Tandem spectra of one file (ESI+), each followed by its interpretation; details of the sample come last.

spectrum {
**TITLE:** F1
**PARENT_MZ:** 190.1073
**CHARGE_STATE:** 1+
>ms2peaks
• 87.0446/999 (C4H7O2+)
• 88.0479/49
• 105.9634/82
• 116.9664/67
• 130.0863/377 (C6H12NO2+ (C2H4O2 lost))
• 133.1013/118
• 139.9821/106
• 167.9794/141
• 190.1073/87 (precursor)
}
Ion formula C8H16NO4+; adduct and structure open. Class: Carboxylic acids and derivatives. tR 2.9 min.

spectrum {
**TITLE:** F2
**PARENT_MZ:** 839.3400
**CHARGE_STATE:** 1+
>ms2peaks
• 166.0863/350 (C9H12NO2+)
• 190.0495/172 (C10H8NO3+)
• 204.0654/999 (C11H10NO3+)
• 205.0686/156
• 273.1233/149 (C15H17N2O3+)
• 285.1233/324 (C16H17N2O3+)
• 303.1338/429 (C16H19N2O4+)
• 325.1178/514 (C18H17N2O4+)
• 337.1248/150
• 357.1445/233 (C19H21N2O5+)
• 415.1532/291
• 462.1645/205 (C22H26N2O9+•)
• 474.1648/599
• 475.1700/234
• 627.2454/904
• 628.2475/500 (C38H34N3O6+)
• 659.2690/178
• 789.2948/185
}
Ion C41H51N4O15+, likely [M+H]+ of C41H50N4O15; structure open. Class: Tetrapyrroles and derivatives. tR 2.9 min.
Chance of each structure for C41H50N4O15 [M+H]+: 0.30 Ep-PxB-2, COC(=O)C1C(=O)c2c([nH]c(Cc3[nH]c(C=O)c(C)c3CCOC3OC(CO)C(O)C(O)C3O)c2C)C1c1[nH]c(C=C2NC(=O)C(C(O)CO)=C2C)c(C)c1CCC(=O)O; 0.70 other

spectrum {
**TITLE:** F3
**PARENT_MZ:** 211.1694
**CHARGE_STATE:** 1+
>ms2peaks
• 81.0705/153 (C6H9+)
• 95.0860/350 (C7H11+)
• 107.0859/241 (C8H11+)
• 109.1015/999 (C8H13+)
• 110.1049/105
• 119.0858/261
• 121.1029/130
• 123.0807/178 (C8H11O+ (C5H12O lost))
• 123.1170/109 (C9H15+ (C4H8O2 lost))
• 130.0863/133
• 133.1013/252 (C10H13+ (C3H10O2 lost))
• 135.1168/835 (C10H15+ (C3H8O2 lost))
• 137.0979/219
• 151.1480/171 (C11H19+ (C2H4O2 lost))
• 166.0498/181
• 175.1480/303 (C13H19+ (2 H2O lost))
• 193.1616/259
• 194.0448/158
}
Ion formula C13H23O2+; adduct and structure open. tR 2.9 min.

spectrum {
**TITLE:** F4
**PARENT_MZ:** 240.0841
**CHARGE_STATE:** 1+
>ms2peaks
• 87.0446/661 (C4H7O2+)
• 158.0812/229 (C7H12NO3+ (C2H3NaO2 lost))
• 172.0968/999 (C8H14NO3+ (CHNaO2 lost))
• 173.1002/135
}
Ion C9H15NNaO5+, likely [M+Na]+ of C9H15NO5; structure open. This ion alone may not settle the call. tR 2.9 min.

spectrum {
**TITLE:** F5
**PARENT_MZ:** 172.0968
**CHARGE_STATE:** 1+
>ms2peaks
• 83.0497/43 (C5H7O+ (C3H7NO2 lost))
• 87.0446/999 (C4H7O2+ (C4H7NO lost))
• 88.0479/58
• 89.0715/44
• 101.0601/58 (C5H9O2+ (C3H5NO lost))
• 111.0443/86 (C6H7O2+ (C2H7NO lost))
• 129.0548/52 (C6H9O3+ (C2H5N lost))
• 148.9772/55
• 155.0702/94 (C8H11O3+ (NH3 lost))
• 172.0967/251 (precursor)
}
Ion formula C8H14NO3+; adduct and structure open. tR 2.9 min.

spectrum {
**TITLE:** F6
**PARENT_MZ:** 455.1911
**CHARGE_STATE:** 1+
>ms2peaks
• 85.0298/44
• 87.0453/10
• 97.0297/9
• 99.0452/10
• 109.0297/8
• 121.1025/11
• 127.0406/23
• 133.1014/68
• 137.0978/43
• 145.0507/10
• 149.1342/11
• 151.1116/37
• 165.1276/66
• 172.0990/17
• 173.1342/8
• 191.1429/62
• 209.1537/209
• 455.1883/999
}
No confident match or formula. tR 3.0 min.

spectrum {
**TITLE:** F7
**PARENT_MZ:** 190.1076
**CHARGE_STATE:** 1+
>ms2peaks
• 87.0446/999 (C4H7O2+)
• 88.0488/47
• 105.9632/84
• 116.9665/64
• 130.0864/394 (C6H12NO2+ (C2H4O2 lost))
• 139.9821/100
• 167.9794/119
• 190.1075/114 (precursor)
}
Ion formula C8H16NO4+; adduct and structure open. tR 3.0 min.

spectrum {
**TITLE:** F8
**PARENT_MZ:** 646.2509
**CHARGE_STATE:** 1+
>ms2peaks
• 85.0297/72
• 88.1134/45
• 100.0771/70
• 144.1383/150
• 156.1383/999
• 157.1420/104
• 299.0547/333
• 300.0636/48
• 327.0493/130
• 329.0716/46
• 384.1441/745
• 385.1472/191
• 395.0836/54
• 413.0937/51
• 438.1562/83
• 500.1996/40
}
No confident match or formula. tR 3.0 min.

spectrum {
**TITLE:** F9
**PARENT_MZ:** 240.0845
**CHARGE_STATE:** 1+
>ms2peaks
• 86.0613/47
• 87.0446/624 (C4H7O2+)
• 158.0811/244 (C7H12NO3+ (C2H3NaO2 lost))
• 172.0967/999 (C8H14NO3+ (CHNaO2 lost))
• 173.1004/88
• 240.0848/72 (precursor)
}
Ion C9H15NNaO5+, likely [M+Na]+ of C9H15NO5; structure open. Class: Carboxylic acids and derivatives. This ion alone may not settle the call. tR 3.0 min.

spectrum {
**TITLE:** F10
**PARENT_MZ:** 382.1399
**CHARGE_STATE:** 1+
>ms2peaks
• 130.0652/68 (C9H8N+)
• 144.0808/73 (C10H10N+)
• 169.0759/131 (C11H9N2+)
• 170.0600/999 (C11H8NO+)
• 171.0634/140
• 178.0498/155 (C9H8NO3+)
• 215.0814/410 (C12H11N2O2+)
• 216.0847/68
• 291.1122/49 (C18H15N2O2+ (C2H5NO3 lost))
• 309.1230/301 (C18H17N2O3+ (C2H3NO2 lost))
• 310.1259/82
}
Ion C20H20N3O5+, likely [M+H]+ of C20H19N3O5; structure open. tR 3.0 min.

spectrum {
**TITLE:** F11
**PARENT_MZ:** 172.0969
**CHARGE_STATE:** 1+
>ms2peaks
• 87.0446/999 (C4H7O2+ (C4H7NO lost))
• 88.0480/51
• 89.0716/40
• 101.0601/45 (C5H9O2+ (C3H5NO lost))
• 111.0443/73 (C6H7O2+ (C2H7NO lost))
• 129.0547/64 (C6H9O3+ (C2H5N lost))
• 148.9771/55
• 155.0703/83 (C8H11O3+ (NH3 lost))
• 172.0968/231 (precursor)
}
Ion formula C8H14NO3+; adduct and structure open. tR 3.0 min.

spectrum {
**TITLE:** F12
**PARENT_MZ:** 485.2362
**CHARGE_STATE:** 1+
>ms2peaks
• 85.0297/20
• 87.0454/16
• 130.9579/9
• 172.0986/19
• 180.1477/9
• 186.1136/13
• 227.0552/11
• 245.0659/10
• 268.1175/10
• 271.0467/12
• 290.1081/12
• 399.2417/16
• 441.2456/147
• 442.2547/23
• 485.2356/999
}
No confident match or formula. tR 3.0 min.

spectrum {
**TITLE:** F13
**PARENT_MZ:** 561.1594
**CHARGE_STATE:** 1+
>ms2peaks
• 85.0290/417 (C4H5O2+)
• 283.0597/823 (C16H11O5+)
• 284.0631/175
• 295.0657/140 (C10H15O10+)
• 297.0758/158 (C17H13O5+)
• 307.0656/185 (C11H15O10+)
• 313.0701/460 (C17H13O6+)
• 323.0969/221 (C12H19O10+)
• 337.0706/247 (C19H13O6+)
• 351.0858/325 (C20H15O6+)
• 353.0650/639 (C19H13O7+)
• 354.0688/163
• 379.0809/551 (C21H15O7+)
• 380.0851/157
• 397.0914/999 (C21H17O8+)
• 398.0949/328
• 415.1018/669 (C21H19O9+)
• 416.1045/225
}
[M+H]+ of C27H28O13: cassiaoccidentalin A, CC1OC(c2c(O)cc3oc(-c4ccc(O)cc4)cc(=O)c3c2O)C(OC2OC(C)C(O)C(O)C2O)C(=O)C1O, or an isomer much like it. Class: Flavonoids. tR 3.1 min.
Chance of each structure for C27H28O13 [M+H]+: 0.17 cassiaoccidentalin A, CC1OC(c2c(O)cc3oc(-c4ccc(O)cc4)cc(=O)c3c2O)C(OC2OC(C)C(O)C(O)C2O)C(=O)C1O; 0.04 CC1OC(c2c(O)cc(O)c3c(=O)cc(-c4ccc(O)cc4)oc23)C(OC2OC(C)C(O)C(O)C2O)C(=O)C1O; 0.79 other

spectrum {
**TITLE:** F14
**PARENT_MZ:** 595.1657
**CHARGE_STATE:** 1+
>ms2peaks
• 85.0290/294 (C4H5O2+)
• 287.0547/999 (C15H11O6+)
• 288.0628/165 (C15H12O6+•)
• 299.0544/484 (C16H11O6+)
• 300.0637/132 (C16H12O6+•)
• 313.0758/111 (C10H17O11+)
• 323.0592/94
• 329.0653/196 (C17H13O7+)
• 339.0930/120 (C12H19O11+)
• 341.0639/133
• 342.0744/116 (C18H14O7+•)
• 367.0800/162
• 395.0761/377
• 396.0876/92
• 413.0856/450
• 414.0888/154
• 431.0968/420 (C21H19O10+)
• 449.1067/154
}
Ion formula C27H31O15+; adduct and structure open. tR 3.1 min.

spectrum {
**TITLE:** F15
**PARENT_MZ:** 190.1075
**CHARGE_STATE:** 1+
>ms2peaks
• 87.0446/999 (C4H7O2+)
• 88.0480/47
• 105.9633/93
• 116.9664/55
• 130.0863/439 (C6H12NO2+ (C2H4O2 lost))
• 139.9821/84
• 167.9770/128
• 190.1074/108 (precursor)
}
Ion formula C8H16NO4+; adduct and structure open. Class: Carboxylic acids and derivatives. tR 3.1 min.

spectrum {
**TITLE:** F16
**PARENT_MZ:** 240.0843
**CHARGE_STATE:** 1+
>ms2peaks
• 86.0615/50
• 87.0446/600 (C4H7O2+)
• 158.0834/186
• 172.0968/999 (C8H14NO3+ (CHNaO2 lost))
• 173.1003/125
• 240.0883/88
}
Ion C9H15NNaO5+, likely [M+Na]+ of C9H15NO5; structure open. This ion alone may not settle the call. tR 3.1 min.

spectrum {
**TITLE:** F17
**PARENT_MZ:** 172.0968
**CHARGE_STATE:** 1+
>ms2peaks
• 87.0446/999 (C4H7O2+ (C4H7NO lost))
• 88.0479/55
• 101.0601/46 (C5H9O2+ (C3H5NO lost))
• 111.0443/72 (C6H7O2+ (C2H7NO lost))
• 129.0547/47 (C6H9O3+ (C2H5N lost))
• 148.9770/53
• 155.0703/94 (C8H11O3+ (NH3 lost))
• 172.0967/247 (precursor)
}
Ion formula C8H14NO3+; adduct and structure open. tR 3.1 min.

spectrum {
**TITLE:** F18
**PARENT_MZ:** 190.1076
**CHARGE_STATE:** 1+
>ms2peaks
• 87.0446/999 (C4H7O2+)
• 88.0488/46
• 105.9645/92
• 116.9666/52
• 130.0864/419 (C6H12NO2+ (C2H4O2 lost))
• 139.9839/85
• 167.9794/115
• 190.1075/89 (precursor)
}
Ion formula C8H16NO4+; adduct and structure open. Class: Carboxylic acids and derivatives. tR 3.2 min.

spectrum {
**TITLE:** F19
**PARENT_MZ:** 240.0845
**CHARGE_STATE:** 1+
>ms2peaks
• 81.0705/77 (C6H9+)
• 86.0616/52
• 87.0446/634 (C4H7O2+)
• 123.1170/120
• 158.0812/267 (C7H12NO3+ (C2H3NaO2 lost))
• 172.0968/999 (C8H14NO3+ (CHNaO2 lost))
• 173.1007/116
• 224.1464/60
• 240.0883/101
}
Ion C9H15NNaO5+, likely [M+Na]+ of C9H15NO5; structure open. Class: Carboxylic acids and derivatives. This ion alone may not settle the call. tR 3.2 min.

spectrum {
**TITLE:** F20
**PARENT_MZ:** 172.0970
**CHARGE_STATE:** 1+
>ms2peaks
• 87.0446/999 (C4H7O2+ (C4H7NO lost))
• 88.0480/53
• 101.0601/45 (C5H9O2+ (C3H5NO lost))
• 111.0443/71 (C6H7O2+ (C2H7NO lost))
• 129.0547/52 (C6H9O3+ (C2H5N lost))
• 148.9770/52
• 155.0702/82 (C8H11O3+ (NH3 lost))
• 172.0968/249 (precursor)
}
Ion formula C8H14NO3+; adduct and structure open. tR 3.2 min.

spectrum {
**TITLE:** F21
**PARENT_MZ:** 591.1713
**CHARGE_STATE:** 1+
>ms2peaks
• 85.0290/401 (C4H5O2+)
• 313.0700/999 (C17H13O6+)
• 314.0739/226
• 325.0759/166 (C11H17O11+)
• 327.0916/148 (C11H19O11+)
• 339.0859/246 (C19H15O6+)
• 343.0811/434 (C18H15O7+)
• 353.1085/172 (C13H21O11+)
• 367.0804/348 (C20H15O7+)
• 381.0964/344 (C21H17O7+)
• 409.0914/821 (C22H17O8+)
• 410.0954/248
• 411.1089/247 (C22H19O8+)
• 427.1021/929 (C22H19O9+)
• 428.1045/269
• 445.1133/704 (C22H21O10+)
• 446.1253/166
• 447.1282/257 (C22H23O10+)
}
Ion C28H31O14+, likely [M+H]+ of C28H30O14; structure open. Class: Flavonoids. tR 3.3 min.
Chance of each structure for C28H30O14 [M+H]+: 0.13 COc1cc(-c2cc(=O)c3c(O)c(C4OC(C)C(O)C(=O)C4OC4OC(C)C(O)C(O)C4O)c(O)cc3o2)ccc1O (in silico); 0.87 other

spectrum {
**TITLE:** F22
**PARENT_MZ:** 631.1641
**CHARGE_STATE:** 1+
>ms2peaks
• 85.0297/147
• 127.0402/59 (C6H7O3+)
• 315.0554/80
• 315.0917/256 (C10H19O11+)
• 321.0431/219 (C9H14NaO11+)
• 333.0425/228 (C10H14NaO11+)
• 349.0380/257 (C10H14NaO12+)
• 351.0537/134 (C10H16NaO12+)
• 381.0663/184
• 435.0695/300 (C21H16NaO9+)
• 436.0779/89 (C21H17NaO9+•)
• 453.0788/700 (C21H18NaO10+)
• 454.0825/267
• 469.1127/688 (C22H22NaO10+)
• 470.1241/200
• 599.1385/401 (C27H28NaO14+ (CH4O lost))
• 600.1490/161 (C27H29NaO14+•)
• 631.1632/999 (precursor)
}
Ion C28H32NaO15+, likely [M+Na]+ of C28H32O15; structure open. tR 3.3 min.

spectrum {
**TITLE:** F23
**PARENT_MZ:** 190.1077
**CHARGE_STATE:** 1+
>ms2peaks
• 87.0446/999 (C4H7O2+)
• 88.0480/49
• 105.9645/88
• 107.0870/54
• 109.1015/67
• 116.9665/49
• 121.1014/60
• 130.0863/426 (C6H12NO2+ (C2H4O2 lost))
• 133.1013/112
• 135.0822/40
• 139.9821/74
• 167.9794/119
• 173.1325/54
• 190.1075/93 (precursor)
}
Ion formula C8H16NO4+; adduct and structure open. Class: Carboxylic acids and derivatives. tR 3.3 min.

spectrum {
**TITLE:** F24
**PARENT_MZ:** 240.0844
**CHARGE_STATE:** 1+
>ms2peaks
• 87.0446/594 (C4H7O2+)
• 89.0612/47
• 158.0811/237 (C7H12NO3+ (C2H3NaO2 lost))
• 172.0968/999 (C8H14NO3+ (CHNaO2 lost))
• 173.1005/102
}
Ion C9H15NNaO5+, likely [M+Na]+ of C9H15NO5; structure open. This ion alone may not settle the call. tR 3.3 min.

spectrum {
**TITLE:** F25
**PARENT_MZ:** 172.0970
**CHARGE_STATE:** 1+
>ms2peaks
• 87.0446/999 (C4H7O2+ (C4H7NO lost))
• 88.0480/56
• 89.0714/40
• 101.0601/43 (C5H9O2+ (C3H5NO lost))
• 111.0444/68 (C6H7O2+ (C2H7NO lost))
• 129.0548/47 (C6H9O3+ (C2H5N lost))
• 148.9772/46
• 155.0701/70 (C8H11O3+ (NH3 lost))
• 172.0968/259 (precursor)
}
Ion formula C8H14NO3+; adduct and structure open. tR 3.3 min.

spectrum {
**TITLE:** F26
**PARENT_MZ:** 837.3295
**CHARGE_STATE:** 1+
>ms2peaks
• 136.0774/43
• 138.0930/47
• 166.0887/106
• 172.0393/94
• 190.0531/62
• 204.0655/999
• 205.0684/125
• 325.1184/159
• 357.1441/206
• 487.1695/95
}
Not annotated. tR 3.4 min.

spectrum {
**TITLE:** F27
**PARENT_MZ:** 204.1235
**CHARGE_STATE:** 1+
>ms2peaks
• 86.0614/124
• 87.0446/813 (C4H7O2+)
• 88.0771/84
• 90.9779/42
• 101.0601/999 (C5H9O2+)
• 113.9653/102
• 130.0863/421 (C6H12NO2+ (C3H6O2 lost))
• 139.9844/100
• 144.1022/236 (C7H14NO2+ (C2H4O2 lost))
• 158.0814/417 (C7H12NO3+ (C2H6O lost))
• 204.1257/177 (precursor)
}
Ion formula C9H18NO4+; adduct and structure open. Class: Carboxylic acids and derivatives. tR 3.4 min.

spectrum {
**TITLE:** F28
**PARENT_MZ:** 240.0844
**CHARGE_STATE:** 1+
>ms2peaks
• 87.0446/572 (C4H7O2+)
• 158.0813/242 (C7H12NO3+ (C2H3NaO2 lost))
• 172.0968/999 (C8H14NO3+ (CHNaO2 lost))
• 173.1007/142
• 240.0877/75 (precursor)
}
Ion C9H15NNaO5+, likely [M+Na]+ of C9H15NO5; structure open. This ion alone may not settle the call. tR 3.4 min.

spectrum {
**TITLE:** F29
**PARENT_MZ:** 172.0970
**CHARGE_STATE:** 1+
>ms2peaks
• 87.0446/999 (C4H7O2+ (C4H7NO lost))
• 88.0478/56
• 89.0714/43
• 111.0443/67 (C6H7O2+ (C2H7NO lost))
• 129.0548/44 (C6H9O3+ (C2H5N lost))
• 148.9769/44
• 155.0702/74 (C8H11O3+ (NH3 lost))
• 172.0968/272 (precursor)
}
Ion formula C8H14NO3+; adduct and structure open. tR 3.4 min.

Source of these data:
Sample origin: Zea mays
Mass spectrometer: Q-Exactive
Method: Q-Exactive LC-MS/MS
Dataset: 3D-Maize I
